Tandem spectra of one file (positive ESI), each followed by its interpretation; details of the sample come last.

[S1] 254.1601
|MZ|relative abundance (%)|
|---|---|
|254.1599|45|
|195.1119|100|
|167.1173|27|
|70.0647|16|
Ion C11H20N5O2+, likely [M+H]+ of C11H19N5O2; structure open. Class: Carboxylic acids and derivatives. Estimated probability 0.99. Elutes at 8.2 min. Collision energy 35.
Chance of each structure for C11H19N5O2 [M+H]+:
Verpacamide A, NC(N)=NCCCC1NC(=O)C2CCCN2C1=O: 48%
something else: 52%
Peak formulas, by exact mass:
70.0647 C4H8N+
167.1173 C9H15N2O+ (C2H5N3O lost)
195.1119 C10H15N2O2+ (CH5N3 lost)
254.1599 C11H20N5O2+ precursor

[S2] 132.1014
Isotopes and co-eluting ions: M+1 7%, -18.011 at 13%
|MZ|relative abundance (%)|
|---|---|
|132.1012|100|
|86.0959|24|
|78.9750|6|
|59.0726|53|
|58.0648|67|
The ion is C6H14NO2+. Estimated probability 1.00. Elutes at 8.3 min. Collision energy 35.
Chance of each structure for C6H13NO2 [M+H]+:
Alanine betaine, CC(C(=O)[O-])[N+](C)(C)C: 27%
something else: 73%
Peak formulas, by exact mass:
58.0648 C3H8N+ (C3H6O2 lost)
86.0959 C5H12N+ (CH2O2 lost)
132.1012 C6H14NO2+ precursor

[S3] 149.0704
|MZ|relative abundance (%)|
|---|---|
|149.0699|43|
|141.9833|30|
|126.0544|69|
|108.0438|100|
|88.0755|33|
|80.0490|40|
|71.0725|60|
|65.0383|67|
The ion is C8H9N2O+. Estimated probability 0.97. Elutes at 8.3 min. Collision energy 35.
Peak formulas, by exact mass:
65.0383 C5H5+ (C3H4N2O lost)
80.0490 C5H6N+ (C3H3NO lost)
108.0438 C6H6NO+ (C2H3N lost)
149.0699 C8H9N2O+ precursor

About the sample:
Organism: Homo sapiens
Acquired on: Obitrap ID-X Tribrid
Study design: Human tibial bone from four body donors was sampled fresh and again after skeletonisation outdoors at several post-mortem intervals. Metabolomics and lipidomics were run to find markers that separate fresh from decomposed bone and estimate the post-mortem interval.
Method: HILIC, positive ESI, metabolomics
Decomposition stage: Skeletonised
Material: tibial bone
Clinical group: deceased body donor
Time: 219 days post-mortem
Study: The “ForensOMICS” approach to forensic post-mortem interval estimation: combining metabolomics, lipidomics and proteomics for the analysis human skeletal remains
